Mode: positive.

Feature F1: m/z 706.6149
{369.3521, 1.00} C27H45+|{671.5771, 0.37} C47H75O2+ loss of H2O + NH3|{367.3360, 0.33} C27H43+|{706.6108, 0.29} precursor|{303.2313, 0.05} C20H31O2+|{147.1161, 0.02}|{161.1310, 0.02}|{689.5824, 0.02}|{688.6070, 0.02}|{243.2089, 0.02}|{385.3471, 0.02}|{259.2424, 0.02}|{287.2714, 0.01}|{175.1478, 0.01}|{370.3532, 0.01}|{135.1162, 0.01}|{233.2245, 0.01}|{215.1799, 0.01}
-> Lipid CE 20:4;O (C47H76O3, [M+NH4]+); chains and positions are not fixed. Confidence 0.99. Retention 559 s.

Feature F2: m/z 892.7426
{892.7414, 1.00} precursor|{573.4892, 0.31} C37H65O4+|{621.4893, 0.12} C41H65O4+|{875.7168, 0.11} C57H95O6+ loss of NH3|{595.4731, 0.07} C39H63O4+|{571.4727, 0.06} C37H63O4+|{547.4721, 0.04} C35H63O4+|{857.7090, 0.03}|{597.4888, 0.02} C39H65O4+|{337.2739, 0.02} C21H37O3+|{311.2573, 0.02} C19H35O3+|{285.2205, 0.02} C20H29O+|{827.6638, 0.01}|{267.2110, 0.01} C20H27+|{623.5030, 0.01} C41H67O4+|{201.1625, 0.01}|{889.8890, 0.01}|{599.5054, 0.01}
-> Lipid: TG 54:8 (C57H94O6, [M+NH4]+). Retention 589 s.

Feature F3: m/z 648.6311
{630.6208, 1.00} C42H80NO2+ loss of H2O|{264.2683, 0.40} C18H34N+|{648.6321, 0.31} precursor|{612.6103, 0.15} C42H78NO+ loss of 2 H2O|{282.2795, 0.09} C18H36NO+|{252.2681, 0.05} C17H34N+|{600.6100, 0.04} C41H78NO+ loss of CH4O2|{628.6156, 0.01}
-> Cer 18:1;O2/24:1, C42H81NO3, [M+H]+; ceramide by its class-specific fragments. Double-bond positions are not determined. Retention 511 s.

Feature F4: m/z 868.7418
{868.7416, 1.00} precursor|{573.4885, 0.25} C37H65O4+|{571.4737, 0.21} C37H63O4+|{597.4894, 0.19} C39H65O4+|{851.7162, 0.18} C55H95O6+ loss of NH3|{599.5026, 0.08} C39H67O4+|{833.7106, 0.02}|{569.4584, 0.02} C37H61O4+|{595.4686, 0.02} C39H63O4+|{261.2202, 0.02} C18H29O+|{601.5170, 0.01} C39H69O4+|{575.5048, 0.01} C37H67O4+|{337.2756, 0.01}|{311.2600, 0.01}|{810.6130, 0.01}|{243.2103, 0.01}|{547.4763, 0.01}|{865.9650, 0.01}
-> Lipid: TG 52:6 (C55H94O6, [M+NH4]+). Retention 592 s.

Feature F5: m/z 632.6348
{632.6342, 1.00} precursor|{264.2679, 0.32} C18H34N+|{370.3577, 0.08}|{614.6271, 0.07}|{282.2780, 0.05} C18H36NO+|{369.3521, 0.05}|{252.2682, 0.03} C17H34N+|{602.6247, 0.02} C41H80NO+ loss of CH2O|{368.3847, 0.01}|{263.2048, 0.01}|{630.6292, 0.01}|{602.6017, 0.01}
-> Ion formula C42H82NO2+; adduct and structure open. Class: Sphingolipids. Confidence 1.00. Retention 536 s.

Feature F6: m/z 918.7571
{918.7561, 1.00} precursor|{599.5039, 0.25} C39H67O4+|{597.4893, 0.21} C39H65O4+|{621.4891, 0.17} C41H65O4+|{901.7323, 0.17} C59H97O6+ loss of NH3|{573.4880, 0.14} C37H65O4+|{623.5051, 0.11} C41H67O4+|{337.2729, 0.05} C21H37O3+|{647.5043, 0.04} C43H67O4+|{619.4753, 0.02} C41H63O4+|{285.2198, 0.02} C20H29O+|{915.8179, 0.02}|{883.7214, 0.01} C59H95O5+ loss of H2O + NH3|{287.2361, 0.01} C20H31O+|{267.2108, 0.01} C20H27+|{269.2246, 0.01} C20H29+|{311.2403, 0.01}|{335.2578, 0.01}
-> triacylglycerol; TG 56:9; C59H96O6; [M+NH4]+. Retention 592 s.

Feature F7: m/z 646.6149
{628.6020, 1.00} C42H78NO2+ loss of H2O|{646.6154, 0.45} precursor|{262.2517, 0.16} C18H32N+|{264.2674, 0.12} C18H34N+|{610.5938, 0.08} C42H76NO+ loss of 2 H2O|{280.2656, 0.04}|{250.2517, 0.02}|{628.5012, 0.02}|{598.5667, 0.01}|{282.2733, 0.01}|{598.5994, 0.01}|{610.6285, 0.01}|{252.2684, 0.01}
-> Likely formula C42H79NO3 ([M+H]+, ion C42H80NO3+). Class: Sphingolipids. Confidence 0.99. Retention 493 s.

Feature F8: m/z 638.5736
{339.2899, 1.00} C21H39O3+|{603.5357, 0.84} C39H71O4+ loss of H2O + NH3|{638.5740, 0.46} precursor|{621.5458, 0.11} C39H73O5+ loss of NH3|{265.2521, 0.02}|{621.3052, 0.02}|{247.2424, 0.01}
-> Fragments are those of a diacylglycerol. Mass fits DG 18:1_18:1, C39H72O5, as [M+NH4]+. Retention 486 s.

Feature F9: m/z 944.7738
{944.7733, 1.00} precursor|{599.5042, 0.40} C39H67O4+|{623.5047, 0.31} C41H67O4+|{647.5048, 0.25} C43H67O4+|{927.7495, 0.21}|{337.2744, 0.07} C21H37O3+|{625.5209, 0.06} C41H69O4+|{311.2365, 0.03} C22H31O+|{621.4906, 0.02} C41H65O4+|{269.2263, 0.02} C20H29+|{941.7617, 0.02}|{287.2363, 0.02} C20H31O+|{909.7314, 0.02} C61H97O5+ loss of H2O + NH3|{203.1793, 0.02} C15H23+|{645.4879, 0.02} C43H65O4+|{649.5195, 0.02} C43H69O4+|{597.4885, 0.02} C39H65O4+|{601.5139, 0.02}
-> [M+NH4]+ of TG 58:10, C61H98O6 (rule-based lipid annotation). Retention 597 s.

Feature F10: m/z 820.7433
{820.7392, 1.00} precursor|{547.4726, 0.58} C35H63O4+|{575.5039, 0.57} C37H67O4+|{549.4881, 0.48} C35H65O4+|{523.4719, 0.46} C33H63O4+|{521.4564, 0.32} C33H61O4+|{603.5366, 0.08} C39H71O4+|{577.5192, 0.05} C37H69O4+|{803.7126, 0.04} C51H95O6+ loss of NH3|{263.2351, 0.02}|{818.1279, 0.01}|{519.4396, 0.01}|{313.2765, 0.01}|{785.7021, 0.01}|{211.2034, 0.01}|{239.2356, 0.01}|{285.2421, 0.01}|{237.2210, 0.01}
-> Level 3: TG 48:2 | C51H94O6 | [M+NH4]+. Retention 609 s.

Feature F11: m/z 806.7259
{806.7250, 1.00} precursor|{184.0723, 0.22}|{535.4727, 0.18} C34H63O4+|{533.4528, 0.09} C34H61O4+|{549.4886, 0.08} C35H65O4+|{509.4594, 0.08}|{547.4733, 0.08} C35H63O4+|{561.4898, 0.06} C36H65O4+|{507.4410, 0.06} C32H59O4+|{563.5056, 0.05} C36H67O4+|{577.5206, 0.04} C37H69O4+|{521.4606, 0.03}|{519.4446, 0.03}|{551.5071, 0.02}|{537.4885, 0.02} C34H65O4+|{747.4899, 0.02}|{771.6689, 0.01}|{313.2784, 0.01}
-> [M+NH4]+ of TG 47:2, C50H92O6 (rule-based lipid annotation). Retention 604 s.

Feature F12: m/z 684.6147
{684.6131, 1.00} precursor|{467.4111, 0.26} C29H55O4+|{439.3789, 0.14} C27H51O4+|{411.3466, 0.10} C25H47O4+|{523.4739, 0.09} C33H63O4+|{383.3164, 0.07} C23H43O4+|{369.3523, 0.07} C27H45+|{495.4418, 0.05} C31H59O4+|{551.5048, 0.03} C35H67O4+|{649.5972, 0.02}|{387.3630, 0.02}|{616.1787, 0.01}|{370.3575, 0.01}|{446.3720, 0.01}|{183.1733, 0.01}|{667.6001, 0.01}|{429.0898, 0.01}|{428.3633, 0.01}
-> Lipid: TG 38:0 (C41H78O6, [M+NH4]+). Retention 553 s.

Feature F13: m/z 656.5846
{656.5837, 1.00} precursor|{439.3779, 0.64} C27H51O4+|{495.4431, 0.24} C31H59O4+|{383.3169, 0.20} C23H43O4+|{411.3491, 0.17} C25H47O4+|{467.4104, 0.10} C29H55O4+|{591.3679, 0.04}|{621.4233, 0.03}|{183.1739, 0.02}|{309.0374, 0.02}|{639.4326, 0.02}|{467.4396, 0.02}|{370.3464, 0.01}|{337.0737, 0.01}|{127.1097, 0.01}|{329.2553, 0.01}|{639.4725, 0.01}|{639.5760, 0.01}
-> Level 3: TG 36:0 | C39H74O6 | [M+NH4]+. Retention 526 s.

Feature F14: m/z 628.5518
{628.5486, 1.00} precursor|{411.3487, 0.29} C25H47O4+|{467.4116, 0.23} C29H55O4+|{383.3172, 0.20} C23H43O4+|{439.3736, 0.11}|{355.2823, 0.11} C21H39O4+|{495.4489, 0.06}|{260.1250, 0.04}|{259.1337, 0.03}|{309.2762, 0.03}|{523.4960, 0.03}|{350.3416, 0.02} C23H44NO+|{183.1747, 0.02} C12H23O+|{369.3030, 0.02}|{593.4885, 0.01}|{211.2067, 0.01}|{95.0839, 0.01}|{313.2747, 0.01}
-> triacylglycerol; TG 34:0; C37H70O6; [M+NH4]+. Retention 501 s.

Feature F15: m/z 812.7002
{794.6873, 1.00} C48H92NO7+ loss of H2O|{632.6339, 0.47} C42H82NO2+|{264.2675, 0.16} C18H34N+|{184.0728, 0.15} C9H12O4+•|{614.6282, 0.12}|{671.6412, 0.10}|{650.6476, 0.06} C42H84NO3+|{727.5681, 0.04}|{752.5986, 0.03}|{282.2773, 0.02}|{511.4037, 0.02}|{645.5875, 0.01}|{616.6379, 0.01}|{185.0738, 0.01}|{650.6782, 0.01}|{252.2658, 0.01}|{534.5199, 0.01}|{750.5674, 0.01}
-> Likely formula C48H93NO8 ([M+H]+, ion C48H94NO8+). Class: Sphingolipids. Confidence 0.99. Retention 509 s.

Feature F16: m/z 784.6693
{766.6573, 1.00} C46H88NO7+ loss of H2O|{604.6041, 0.55} C40H78NO2+|{784.6638, 0.38} precursor|{264.2686, 0.20} C18H34N+|{586.5939, 0.17} C40H76NO+|{622.6147, 0.09} C40H80NO3+|{643.5978, 0.09}|{588.6086, 0.03}|{282.2790, 0.03}|{574.5928, 0.03}|{252.2682, 0.02}|{340.3578, 0.01}
-> Likely formula C46H89NO8 ([M+H]+, ion C46H90NO8+). Confidence 1.00. Retention 476 s.

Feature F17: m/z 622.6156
{604.6019, 1.00} C40H78NO2+ loss of H2O|{264.2678, 0.38} C18H34N+|{622.6168, 0.25} precursor|{605.6219, 0.08}|{586.5906, 0.07} C40H76NO+ loss of 2 H2O|{282.2806, 0.05} C18H36NO+|{252.2703, 0.04}|{574.5820, 0.01}|{566.2494, 0.01}
-> ceramide; Cer 18:1;O2/22:0; C40H79NO3; [M+H]+. Retention 478 s.

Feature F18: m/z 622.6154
{604.6036, 1.00} C40H78NO2+ loss of H2O|{264.2682, 0.48} C18H34N+|{622.6149, 0.28} precursor|{586.5938, 0.15} C40H76NO+ loss of 2 H2O|{282.2792, 0.09} C18H36NO+|{252.2682, 0.06} C17H34N+|{574.5917, 0.04} C39H76NO+ loss of CH4O2|{340.3589, 0.02}
-> [M+H]+ of Cer 18:1;O2/22:0, C40H79NO3 (rule-based lipid annotation). Retention 509 s.

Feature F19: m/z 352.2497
{74.0970, 1.00} C4H12N+|{352.2505, 0.35} precursor|{279.0941, 0.09}|{335.2191, 0.03}|{222.1543, 0.02}|{269.9993, 0.01}|{201.0380, 0.01}|{149.0250, 0.01}
-> Ion formula C20H34NO4+; adduct and structure open. Confidence 0.95. Retention 500 s.

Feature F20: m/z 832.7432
{832.7413, 1.00} precursor|{535.4732, 0.13} C34H63O4+|{561.4904, 0.13} C36H65O4+|{575.5024, 0.10} C37H67O4+|{559.4735, 0.09} C36H63O4+|{573.4874, 0.08} C37H65O4+|{547.4717, 0.05} C35H63O4+|{533.4576, 0.05} C34H61O4+|{815.7194, 0.04}|{537.4918, 0.04}|{649.5159, 0.03}|{773.5130, 0.02}|{577.5264, 0.02}|{587.4978, 0.02}|{601.5226, 0.01}|{549.4899, 0.01} C35H65O4+|{589.5087, 0.01}|{587.5208, 0.01} C35H71O6+
-> Lipid: TG 49:3 (C52H94O6, [M+NH4]+). Retention 606 s.

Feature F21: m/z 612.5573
{577.5202, 1.00} C37H69O4+ loss of H2O + NH3|{313.2738, 0.62} C19H37O3+|{339.2901, 0.60} C21H39O3+|{612.5580, 0.53} precursor|{595.5305, 0.11} C37H71O5+ loss of NH3|{265.2520, 0.01}|{239.2384, 0.01}
-> Level 3: DG 16:0_18:1 | C37H70O5 | [M+NH4]+. Retention 480 s.

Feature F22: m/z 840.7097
{840.7094, 1.00} precursor|{573.4883, 0.12} C37H65O4+|{575.4991, 0.06}|{782.5666, 0.06}|{519.4420, 0.05} C33H59O4+|{775.5449, 0.03}|{823.6842, 0.03} C53H91O6+ loss of NH3|{601.5173, 0.03} C39H69O4+|{793.5732, 0.03}|{495.4391, 0.02} C31H59O4+|{599.5014, 0.02} C39H67O4+|{543.4457, 0.02}|{569.4600, 0.02}|{763.5218, 0.02}|{567.4374, 0.02} C37H59O4+|{625.5185, 0.02} C41H69O4+|{541.4240, 0.02} C35H57O4+|{823.6561, 0.01}
-> Lipid: TG 50:6 (C53H90O6, [M+NH4]+). Retention 584 s.

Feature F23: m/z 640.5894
{605.5516, 1.00} C39H73O4+ loss of H2O + NH3|{640.5894, 0.59} precursor|{341.3051, 0.57} C21H41O3+|{339.2899, 0.56} C21H39O3+|{623.5583, 0.10} C39H75O5+ loss of NH3|{367.3200, 0.03}|{313.2744, 0.03}|{265.2548, 0.01}
-> DG 18:0_18:1, C39H74O5, [M+NH4]+; diacylglycerol by its class-specific fragments. Retention 511 s.

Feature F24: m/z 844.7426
{844.7407, 1.00} precursor|{547.4732, 0.58} C35H63O4+|{573.4894, 0.54} C37H65O4+|{599.5054, 0.29} C39H67O4+|{827.7167, 0.24} C53H95O6+ loss of NH3|{545.4572, 0.08} C35H61O4+|{549.4905, 0.06} C35H65O4+|{575.5043, 0.05} C37H67O4+|{571.4717, 0.04} C37H63O4+|{601.5203, 0.04} C39H69O4+|{809.7016, 0.03} C53H93O5+ loss of H2O + NH3|{263.2368, 0.02}|{842.0477, 0.02}|{337.2752, 0.01}|{261.2201, 0.01}|{311.2579, 0.01}|{237.2230, 0.01}|{285.2428, 0.01}
-> Lipid: TG 50:4 (C53H94O6, [M+NH4]+). Retention 599 s.

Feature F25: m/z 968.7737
{968.7722, 1.00} precursor|{623.5039, 0.38} C41H67O4+|{647.5044, 0.32} C43H67O4+|{951.7484, 0.16} C63H99O6+ loss of NH3|{649.5208, 0.14} C43H69O4+|{671.5060, 0.09} C45H67O4+|{337.2738, 0.07} C21H37O3+|{669.4902, 0.03} C45H65O4+|{339.2894, 0.03} C21H39O3+|{965.6804, 0.03}|{621.4902, 0.03}|{311.2375, 0.03} C22H31O+|{269.2260, 0.02} C20H29+|{203.1783, 0.02} C15H23+|{287.2362, 0.02} C20H31O+|{625.5191, 0.02} C41H69O4+|{933.7294, 0.02} C63H97O5+ loss of H2O + NH3|{385.2738, 0.02} C25H37O3+
-> [M+NH4]+ of TG 60:12, C63H98O6 (rule-based lipid annotation). Retention 595 s.

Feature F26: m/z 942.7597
{942.7565, 1.00} precursor|{623.5046, 0.32} C41H67O4+|{621.4893, 0.24} C41H65O4+|{925.7324, 0.13} C61H97O6+ loss of NH3|{597.4893, 0.09} C39H65O4+|{645.4898, 0.06} C43H65O4+|{337.2740, 0.06} C21H37O3+|{647.5051, 0.03} C43H67O4+|{339.2901, 0.02} C21H39O3+|{643.4727, 0.02} C43H63O4+|{285.2215, 0.02} C20H29O+|{939.7427, 0.02}|{201.1627, 0.02} C15H21+|{267.2104, 0.02} C20H27+|{287.2360, 0.02} C20H31O+|{269.2267, 0.01} C20H29+|{203.1790, 0.01} C15H23+|{625.5181, 0.01}
-> triacylglycerol; TG 58:11; C61H96O6; [M+NH4]+. Retention 590 s.

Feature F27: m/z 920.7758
{920.7712, 1.00} precursor|{599.5032, 0.47} C39H67O4+|{601.5187, 0.40} C39H69O4+|{623.5039, 0.36} C41H67O4+|{903.7468, 0.35} C59H99O6+ loss of NH3|{621.4894, 0.17} C41H65O4+|{337.2739, 0.09} C21H37O3+|{625.5177, 0.05} C41H69O4+|{287.2365, 0.05} C20H31O+|{339.2895, 0.04} C21H39O3+|{885.7347, 0.04} C59H97O5+ loss of H2O + NH3|{285.2204, 0.04} C20H29O+|{917.8320, 0.04}|{269.2259, 0.03} C20H29+|{573.4871, 0.03} C37H65O4+|{203.1783, 0.03} C15H23+|{597.4905, 0.03} C39H65O4+|{267.2103, 0.02} C20H27+
-> Level 3: TG 56:8 | C59H98O6 | [M+NH4]+. Retention 603 s.

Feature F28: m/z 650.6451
{632.6353, 1.00} C42H82NO2+ loss of H2O|{264.2685, 0.39} C18H34N+|{650.6461, 0.29} precursor|{614.6250, 0.14} C42H80NO+ loss of 2 H2O|{282.2790, 0.07} C18H36NO+|{252.2682, 0.04} C17H34N+|{602.6224, 0.04}|{368.3890, 0.02}
-> Level 3: Cer 18:1;O2/24:0 | C42H83NO3 | [M+H]+. Retention 537 s.

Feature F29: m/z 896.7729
{896.7714, 1.00} precursor|{599.5027, 0.64} C39H67O4+|{879.7468, 0.59} C57H99O6+ loss of NH3|{601.5186, 0.40} C39H69O4+|{597.4881, 0.39} C39H65O4+|{625.5204, 0.09} C41H69O4+|{573.4888, 0.08} C37H65O4+|{861.7365, 0.08} C57H97O5+ loss of H2O + NH3|{261.2208, 0.04} C18H29O+|{575.5040, 0.04} C37H67O4+|{337.2739, 0.04} C21H37O3+|{893.9105, 0.04}|{263.2369, 0.04} C18H31O+|{623.5035, 0.03} C41H67O4+|{339.2898, 0.03} C21H39O3+|{603.5344, 0.02}|{551.4924, 0.02}|{243.2107, 0.02}
-> Level 3: TG 54:6 | C57H98O6 | [M+NH4]+. Retention 607 s.

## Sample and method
Organism: Mus musculus
Material: plasma
Time: 24 weeks of age
Treatment: high-fat diet plus streptozotocin
Strain: C57BL/6
Dataset: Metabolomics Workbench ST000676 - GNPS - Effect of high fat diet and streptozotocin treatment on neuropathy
